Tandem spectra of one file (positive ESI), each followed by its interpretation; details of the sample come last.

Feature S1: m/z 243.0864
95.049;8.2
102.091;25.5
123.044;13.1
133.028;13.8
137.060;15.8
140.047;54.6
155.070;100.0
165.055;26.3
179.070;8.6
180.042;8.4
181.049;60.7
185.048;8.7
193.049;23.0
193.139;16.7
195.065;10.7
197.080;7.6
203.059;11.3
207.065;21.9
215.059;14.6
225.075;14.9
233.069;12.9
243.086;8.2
C11H15O6+; most likely C11H14O6 as [M+H]+. No structure assigned. Estimated probability 0.97. Elutes at 1.0 min.
Annotated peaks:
95.049 C6H7O+ (loss of C5H8O5)
123.044 C7H7O2+ (loss of C4H8O4)
133.028 C8H5O2+ (loss of C3H10O4)
137.060 C8H9O2+ (loss of C3H6O4)
140.047 C7H8O3+•
155.070 C8H11O3+ (loss of C3H4O3)
165.055 C9H9O3+ (loss of C2H6O3)
179.070 C10H11O3+ (loss of CH2O2 + H2O)
181.049 C9H9O4+ (loss of C2H6O2)
193.049 C10H9O4+ (loss of CH6O2)
195.065 C10H11O4+ (loss of CH4O2)
197.080 C10H13O4+ (loss of CH2O2)
207.065 C11H11O4+ (loss of 2 H2O)
225.075 C11H13O5+ (loss of H2O)
243.086 precursor
Chance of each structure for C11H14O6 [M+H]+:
0.48 2,3-dihydroxy-1-(4-hydroxy-3,5-dimethoxyphenyl)propan-1-one, COc1cc(C(=O)C(O)CO)cc(OC)c1O
0.04 methyl 2-hydroxy-2-(4-hydroxy-3,5-dimethoxyphenyl)acetate, COC(=O)C(O)c1cc(OC)c(O)c(OC)c1
0.48 other

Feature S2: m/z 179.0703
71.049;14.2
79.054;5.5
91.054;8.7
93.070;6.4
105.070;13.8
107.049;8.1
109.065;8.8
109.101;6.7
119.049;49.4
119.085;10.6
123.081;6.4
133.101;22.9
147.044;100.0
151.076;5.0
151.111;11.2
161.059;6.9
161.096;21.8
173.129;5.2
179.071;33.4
Ion formula C10H11O3+; adduct and structure open. Estimated probability 1.00. Elutes at 1.6 min.
Annotated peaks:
71.049 C4H7O+ (loss of C6H4O2)
79.054 C6H7+ (loss of C4H4O3)
91.054 C7H7+ (loss of C3H4O3)
93.070 C7H9+ (loss of C3H2O3)
105.070 C8H9+ (loss of C2H2O3)
107.049 C7H7O+ (loss of C3H4O2)
109.065 C7H9O+ (loss of C3H2O2)
119.049 C8H7O+ (loss of C2H4O2)
123.081 C8H11O+ (loss of C2O2)
147.044 C9H7O2+ (loss of CH4O)
151.076 C9H11O2+ (loss of CO)
161.059 C10H9O2+ (loss of H2O)
179.071 precursor

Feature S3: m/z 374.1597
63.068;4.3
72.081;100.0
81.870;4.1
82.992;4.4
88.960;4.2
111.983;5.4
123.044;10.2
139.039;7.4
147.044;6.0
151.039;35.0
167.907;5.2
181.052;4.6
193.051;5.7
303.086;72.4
Ion formula C20H24NO6+; adduct and structure open. Estimated probability 1.00. Elutes at 2.0 min.
Annotated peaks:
72.081 C4H10N+
123.044 C7H7O2+
139.039 C7H7O3+
147.044 C9H7O2+
151.039 C8H7O3+
303.086 C16H15O6+ (loss of C4H9N)

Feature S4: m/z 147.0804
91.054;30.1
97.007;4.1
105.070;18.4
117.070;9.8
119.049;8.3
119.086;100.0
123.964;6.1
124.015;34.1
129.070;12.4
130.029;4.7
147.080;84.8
Ion formula C10H11O+; adduct and structure open. Estimated probability 1.00. Elutes at 1.3 min.
Annotated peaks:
91.054 C7H7+ (loss of C3H4O)
105.070 C8H9+ (loss of C2H2O)
117.070 C9H9+ (loss of CH2O)
119.049 C8H7O+ (loss of C2H4)
119.086 C9H11+ (loss of CO)
129.070 C10H9+ (loss of H2O)
147.080 precursor

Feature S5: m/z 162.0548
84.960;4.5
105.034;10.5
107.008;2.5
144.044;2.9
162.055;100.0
C9H8NO2+; most likely C9H7NO2 as [M+H]+. No structure assigned. Estimated probability 0.92. Elutes at 1.1 min.
Annotated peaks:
105.034 C7H5O+ (loss of C2H3NO)
144.044 C9H6NO+ (loss of H2O)
162.055 precursor
Chance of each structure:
0.28 1,5-dihydroisoquinoline-4,6-dione, O=C1C=CC2=C(C1)C(=O)C=NC2 as [M+H]+
0.04 2-phenyloxazol-5(4H)-one, O=C1CN=C(c2ccccc2)O1 as [M+H]+
0.04 Hippuric acid, O=C(O)CNC(=O)c1ccccc1 as [M+H-H2O]+
0.64 other

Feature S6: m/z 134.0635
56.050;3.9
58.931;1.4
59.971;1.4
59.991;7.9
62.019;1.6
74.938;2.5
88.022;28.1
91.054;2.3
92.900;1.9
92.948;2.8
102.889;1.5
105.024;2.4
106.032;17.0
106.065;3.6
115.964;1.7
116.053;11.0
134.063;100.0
C5H12NOS+; most likely C5H11NOS as [M+H]+. No structure assigned. Estimated probability 0.94. Elutes at 0.7 min.
Annotated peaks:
56.050 C3H6N+ (loss of C2H6OS)
59.991 CH2NS+ (loss of C4H10O)
88.022 C3H6NS+ (loss of C2H6O)
106.032 C3H8NOS+ (loss of C2H4)
116.053 C5H10NS+ (loss of H2O)
134.063 precursor

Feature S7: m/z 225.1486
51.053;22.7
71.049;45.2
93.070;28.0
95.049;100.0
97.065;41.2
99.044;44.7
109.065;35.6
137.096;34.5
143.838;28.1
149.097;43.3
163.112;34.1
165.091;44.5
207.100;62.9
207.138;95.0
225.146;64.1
C13H21O3+; most likely C13H20O3 as [M+H]+. No structure assigned. Likely class: Fatty Acyls. Estimated probability 0.91. Elutes at 2.0 min.
Annotated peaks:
71.049 C4H7O+ (loss of C9H14O2)
93.070 C7H9+ (loss of C6H12O3)
95.049 C6H7O+ (loss of C7H14O2)
97.065 C6H9O+ (loss of C7H12O2)
99.044 C5H7O2+ (loss of C8H14O)
109.065 C7H9O+ (loss of C6H12O2)
137.096 C9H13O+ (loss of C4H8O2)
149.097 C10H13O+ (loss of C3H8O2)
163.112 C11H15O+ (loss of C2H6O2)
165.091 C10H13O2+ (loss of C3H8O)
207.138 C13H19O2+ (loss of H2O)
225.146 precursor
Chance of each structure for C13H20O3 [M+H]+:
0.41 Furfuryl octanoate, CCCCCCCC(=O)OCc1ccco1
0.03 CCCCCCC(=O)OC=CC=C(C)C=O (in silico)
0.56 other

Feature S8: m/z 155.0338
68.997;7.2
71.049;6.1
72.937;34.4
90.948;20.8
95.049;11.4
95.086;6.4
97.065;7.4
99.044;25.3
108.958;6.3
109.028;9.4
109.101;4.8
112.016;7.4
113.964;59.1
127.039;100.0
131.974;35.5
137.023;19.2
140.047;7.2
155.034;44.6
C7H7O4+; most likely C7H6O4 as [M+H]+. No structure assigned. Estimated probability 0.94. Elutes at 1.7 min.
Annotated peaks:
68.997 C3HO2+ (loss of C4H6O2)
71.049 C4H7O+ (loss of C3O3)
99.044 C5H7O2+ (loss of C2O2)
109.028 C6H5O2+ (loss of CH2O2)
127.039 C6H7O3+ (loss of CO)
137.023 C7H5O3+ (loss of H2O)
155.034 precursor

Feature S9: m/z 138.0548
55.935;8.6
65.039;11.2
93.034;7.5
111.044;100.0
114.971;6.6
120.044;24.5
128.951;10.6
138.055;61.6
Ion formula C7H8NO2+; adduct and structure open. Estimated probability 0.99. Elutes at 1.1 min.
Annotated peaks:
65.039 C5H5+ (loss of C2H3NO2)
93.034 C6H5O+ (loss of CH3NO)
111.044 C6H7O2+ (loss of HCN)
120.044 C7H6NO+ (loss of H2O)
138.055 precursor

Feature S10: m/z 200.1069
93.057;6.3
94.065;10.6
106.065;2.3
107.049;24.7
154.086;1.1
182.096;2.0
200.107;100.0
C13H14NO+; most likely C13H13NO as [M+H]+. No structure assigned. Estimated probability 0.99. Elutes at 0.9 min.
Annotated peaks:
93.057 C6H7N+•
94.065 C6H8N+ (loss of C7H6O)
106.065 C7H8N+ (loss of C6H6O)
107.049 C7H7O+ (loss of C6H7N)
182.096 C13H12N+ (loss of H2O)
200.107 precursor

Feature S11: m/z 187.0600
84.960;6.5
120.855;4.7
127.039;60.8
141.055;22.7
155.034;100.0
C8H11O5+; most likely C8H10O5 as [M+H]+. No structure assigned. Estimated probability 0.96. Elutes at 1.5 min.
Annotated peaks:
127.039 C6H7O3+ (loss of C2H4O2)
141.055 C7H9O3+ (loss of CH2O2)
155.034 C7H7O4+ (loss of CH4O)
Chance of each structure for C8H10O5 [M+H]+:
0.08 5,6-dimethoxybenzene-1,2,4-triol, COc1c(O)cc(O)c(O)c1OC
0.07 3,6-dimethoxybenzene-1,2,4-triol, COc1cc(O)c(OC)c(O)c1O (in silico)
0.04 2,4-dimethoxybenzene-1,3,5-triol, COc1c(O)cc(O)c(OC)c1O
0.04 4R-Talactone B, COC(=O)CC1=C(O)C(=O)OC1C
0.77 other

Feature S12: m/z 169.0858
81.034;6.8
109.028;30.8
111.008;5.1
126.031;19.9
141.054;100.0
C9H13O3+; most likely C9H12O3 as [M+H]+. No structure assigned. Estimated probability 0.82. Elutes at 1.7 min.
Annotated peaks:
81.034 C5H5O+ (loss of C4H8O2)
109.028 C6H5O2+ (loss of C3H8O)
111.008 C5H3O3+ (loss of C4H10)
126.031 C6H6O3+•
141.054 C7H9O3+ (loss of C2H4)

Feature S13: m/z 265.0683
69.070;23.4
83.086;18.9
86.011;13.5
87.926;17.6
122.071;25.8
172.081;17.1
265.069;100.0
C11H14NaO6+; most likely C11H14O6 as [M+Na]+. No structure assigned. Another ion of the same compound would help confirm this. Estimated probability 0.93. Elutes at 1.0 min.
Annotated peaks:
69.070 C5H9+ (loss of C6H5NaO6)
83.086 C6H11+ (loss of C5H3NaO6)
265.069 precursor

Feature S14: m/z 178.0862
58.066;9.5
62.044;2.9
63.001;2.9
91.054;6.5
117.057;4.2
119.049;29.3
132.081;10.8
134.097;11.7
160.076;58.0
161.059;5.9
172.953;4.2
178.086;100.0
Ion formula C10H12NO2+; adduct and structure open. Estimated probability 0.99. Elutes at 1.7 min.
Annotated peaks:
58.066 C3H8N+ (loss of C7H4O2)
91.054 C7H7+ (loss of C3H5NO2)
119.049 C8H7O+ (loss of C2H5NO)
132.081 C9H10N+ (loss of CH2O2)
134.097 C9H12N+ (loss of CO2)
160.076 C10H10NO+ (loss of H2O)
161.059 C10H9O2+ (loss of NH3)
178.086 precursor

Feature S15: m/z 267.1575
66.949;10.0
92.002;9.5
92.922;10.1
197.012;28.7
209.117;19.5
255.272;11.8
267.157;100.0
Unassigned. Elutes at 1.9 min.

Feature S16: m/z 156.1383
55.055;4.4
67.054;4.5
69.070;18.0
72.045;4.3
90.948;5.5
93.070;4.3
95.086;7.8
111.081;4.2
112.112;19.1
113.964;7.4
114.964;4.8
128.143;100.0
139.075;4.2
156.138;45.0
Ion formula C9H18NO+; adduct and structure open. Estimated probability 0.98. Elutes at 2.1 min.
Annotated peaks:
55.055 C4H7+ (loss of C5H11NO)
67.054 C5H7+ (loss of C4H11NO)
69.070 C5H9+ (loss of C4H9NO)
72.045 C3H6NO+ (loss of C6H12)
93.070 C7H9+ (loss of C2H9NO)
95.086 C7H11+ (loss of C2H7NO)
111.081 C7H11O+ (loss of C2H7N)
112.112 C7H14N+ (loss of C2H4O)
128.143 C8H18N+ (loss of CO)
156.138 precursor

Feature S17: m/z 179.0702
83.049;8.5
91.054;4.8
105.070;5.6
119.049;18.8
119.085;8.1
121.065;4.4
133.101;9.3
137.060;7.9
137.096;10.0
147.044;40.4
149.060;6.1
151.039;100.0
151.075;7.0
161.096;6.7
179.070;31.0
Ion formula C10H11O3+; adduct and structure open. Estimated probability 1.00. Elutes at 2.1 min.
Annotated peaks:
83.049 C5H7O+ (loss of C5H4O2)
91.054 C7H7+ (loss of C3H4O3)
105.070 C8H9+ (loss of C2H2O3)
119.049 C8H7O+ (loss of C2H4O2)
121.065 C8H9O+ (loss of C2H2O2)
137.060 C8H9O2+ (loss of C2H2O)
147.044 C9H7O2+ (loss of CH4O)
149.060 C9H9O2+ (loss of CH2O)
151.039 C8H7O3+ (loss of C2H4)
151.075 C9H11O2+ (loss of CO)
179.070 precursor

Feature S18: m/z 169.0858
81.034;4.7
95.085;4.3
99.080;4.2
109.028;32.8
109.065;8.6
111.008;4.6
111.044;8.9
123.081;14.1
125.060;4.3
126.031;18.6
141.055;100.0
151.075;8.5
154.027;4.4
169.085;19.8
Ion formula C9H13O3+; adduct and structure open. Estimated probability 1.00. Elutes at 1.3 min.
Annotated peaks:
81.034 C5H5O+ (loss of C4H8O2)
95.085 C7H11+ (loss of C2H2O3)
99.080 C6H11O+ (loss of C3H2O2)
109.028 C6H5O2+ (loss of C3H8O)
109.065 C7H9O+ (loss of C2H4O2)
111.008 C5H3O3+ (loss of C4H10)
111.044 C6H7O2+ (loss of C3H6O)
123.081 C8H11O+ (loss of CH2O2)
125.060 C7H9O2+ (loss of C2H4O)
126.031 C6H6O3+•
141.055 C7H9O3+ (loss of C2H4)
151.075 C9H11O2+ (loss of H2O)
169.085 precursor

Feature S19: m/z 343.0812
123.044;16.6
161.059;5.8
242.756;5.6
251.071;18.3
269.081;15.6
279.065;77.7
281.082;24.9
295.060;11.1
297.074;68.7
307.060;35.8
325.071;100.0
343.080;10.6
Ion formula C18H15O7+; adduct and structure open. Estimated probability 1.00. Elutes at 0.7 min.
Annotated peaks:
123.044 C7H7O2+
161.059 C10H9O2+ (loss of C8H6O5)
251.071 C16H11O3+ (loss of C2H4O4)
269.081 C16H13O4+ (loss of C2H2O3)
279.065 C17H11O4+ (loss of CH2O2 + H2O)
295.060 C17H11O5+ (loss of CH4O2)
307.060 C18H11O5+ (loss of 2 H2O)
325.071 C18H13O6+ (loss of H2O)
343.080 precursor

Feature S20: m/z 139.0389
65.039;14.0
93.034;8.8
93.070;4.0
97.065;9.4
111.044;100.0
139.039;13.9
C7H7O3+; most likely C7H6O3 as [M+H]+. No structure assigned. Estimated probability 0.92. Elutes at 1.0 min.
Annotated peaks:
65.039 C5H5+ (loss of C2H2O3)
93.034 C6H5O+ (loss of CH2O2)
111.044 C6H7O2+ (loss of CO)
139.039 precursor
Chance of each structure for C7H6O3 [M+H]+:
0.18 3,4-Dihydroxybenzaldehyde, O=Cc1ccc(O)c(O)c1
0.07 3,5-Dihydroxybenzaldehyde, O=Cc1cc(O)cc(O)c1
0.05 2,3-Dihydroxybenzaldehyde, O=Cc1cccc(O)c1O
0.03 2,5-Dihydroxybenzaldehyde, O=Cc1cc(O)ccc1O
0.67 other

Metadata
Source given for the study: environmental samples
Acquired on: Q Exactive
Method: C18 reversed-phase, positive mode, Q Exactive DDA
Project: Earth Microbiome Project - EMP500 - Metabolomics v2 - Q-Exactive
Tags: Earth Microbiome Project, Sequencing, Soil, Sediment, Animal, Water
